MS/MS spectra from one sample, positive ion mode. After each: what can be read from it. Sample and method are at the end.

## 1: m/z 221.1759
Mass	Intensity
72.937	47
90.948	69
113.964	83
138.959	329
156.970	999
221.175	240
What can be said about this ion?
Unassigned. Observed at 8.8 min.

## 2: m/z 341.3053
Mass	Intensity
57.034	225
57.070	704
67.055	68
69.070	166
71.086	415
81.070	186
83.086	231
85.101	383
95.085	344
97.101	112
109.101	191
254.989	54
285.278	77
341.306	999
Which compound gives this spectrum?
Composition C21H41O3+; not identified further. Likely class: Glycerolipids. Observed at 8.4 min.
Peak formulas, by exact mass: 341.306 = C21H41O3+ (precursor); 285.278 = C18H37O2+ (loss of C3H4O); 109.101 = C8H13+; 97.101 = C7H13+; 95.085 = C7H11+; 85.101 = C6H13+; 83.086 = C6H11+; 81.070 = C6H9+; 71.086 = C5H11+; 69.070 = C5H9+; 67.055 = C5H7+; 57.070 = C4H9+; 57.034 = C3H5O+

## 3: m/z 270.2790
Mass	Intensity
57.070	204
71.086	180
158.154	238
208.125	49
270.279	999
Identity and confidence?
Likely formula C17H35NO ([M+H]+, ion C17H36NO+). Observed at 7.8 min.
Peak formulas, by exact mass: 270.279 = C17H36NO+ (precursor); 158.154 = C9H20NO+ (loss of C8H16); 71.086 = C5H11+ (loss of C12H25NO); 57.070 = C4H9+
Possible structures for C17H35NO [M+H]+ (probability): N,N-bis(2-ethylhexyl)formamide, CCCCC(CC)CN(C=O)CC(CC)CCCC, p=28%; N,N-dioctylformamide, CCCCCCCCN(C=O)CCCCCCCC, p=6%; N-octylnonanamide, CCCCCCCCNC(=O)CCCCCCCC, p=4%; none of these, p=62%

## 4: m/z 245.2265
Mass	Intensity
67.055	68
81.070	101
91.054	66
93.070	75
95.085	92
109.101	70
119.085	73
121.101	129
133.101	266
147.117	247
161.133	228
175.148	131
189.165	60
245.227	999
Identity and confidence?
Composition C18H29+; not identified further. Observed at 7.3 min.
Peak formulas, by exact mass: 245.227 = C18H29+ (precursor); 175.148 = C13H19+ (loss of C5H10); 161.133 = C12H17+ (loss of C6H12); 147.117 = C11H15+ (loss of C7H14); 133.101 = C10H13+ (loss of C8H16); 121.101 = C9H13+ (loss of C9H16); 119.085 = C9H11+ (loss of C9H18); 109.101 = C8H13+ (loss of C10H16); 95.085 = C7H11+ (loss of C11H18); 93.070 = C7H9+ (loss of C11H20); 91.054 = C7H7+ (loss of C11H22); 81.070 = C6H9+ (loss of C12H20); 67.055 = C5H7+ (loss of C13H22)

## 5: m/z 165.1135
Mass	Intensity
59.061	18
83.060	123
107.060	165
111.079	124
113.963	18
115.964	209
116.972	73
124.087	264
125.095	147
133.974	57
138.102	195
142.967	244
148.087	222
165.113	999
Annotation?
Composition C8H13N4+; not identified further. Observed at 7.9 min.
Peak formulas, by exact mass: 165.113 = C8H13N4+ (precursor); 148.087 = C8H10N3+ (loss of NH3); 138.102 = C7H12N3+ (loss of HCN); 124.087 = C6H10N3+ (loss of C2H3N); 107.060 = C6H7N2+ (loss of C2H6N2); 83.060 = C4H7N2+ (loss of C4H6N2); 59.061 = C2H7N2+ (loss of C6H6N2)

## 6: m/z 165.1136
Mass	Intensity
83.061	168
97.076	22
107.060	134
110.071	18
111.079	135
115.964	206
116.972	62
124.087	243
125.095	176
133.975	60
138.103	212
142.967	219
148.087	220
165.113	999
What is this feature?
Composition C8H13N4+; not identified further. Observed at 8.4 min.
Peak formulas, by exact mass: 165.113 = C8H13N4+ (precursor); 148.087 = C8H10N3+ (loss of NH3); 138.103 = C7H12N3+ (loss of HCN); 124.087 = C6H10N3+ (loss of C2H3N); 110.071 = C5H8N3+ (loss of C3H5N); 107.060 = C6H7N2+ (loss of C2H6N2); 97.076 = C5H9N2+ (loss of C3H4N2); 83.061 = C4H7N2+ (loss of C4H6N2)

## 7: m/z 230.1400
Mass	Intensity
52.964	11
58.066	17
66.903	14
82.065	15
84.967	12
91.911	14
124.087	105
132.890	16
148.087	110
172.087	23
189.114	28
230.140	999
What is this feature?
Composition C12H16N5+; not identified further. Likely class: Diazines. Observed at 8.0 min.
Peak formulas, by exact mass: 230.140 = C12H16N5+ (precursor); 189.114 = C10H13N4+ (loss of C2H3N); 172.087 = C10H10N3+ (loss of C2H6N2); 148.087 = C8H10N3+ (loss of C4H6N2); 124.087 = C6H10N3+ (loss of C6H6N2); 82.065 = C5H8N+ (loss of C7H8N4); 58.066 = C3H8N+ (loss of C9H8N4)

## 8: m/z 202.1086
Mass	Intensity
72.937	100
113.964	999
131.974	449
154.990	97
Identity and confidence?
Unassigned. Observed at 8.6 min.

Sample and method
Acquired on: Q Exactive
Method: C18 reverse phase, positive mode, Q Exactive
Run type: blank
Data set: ONR Primary - plasma
MassIVE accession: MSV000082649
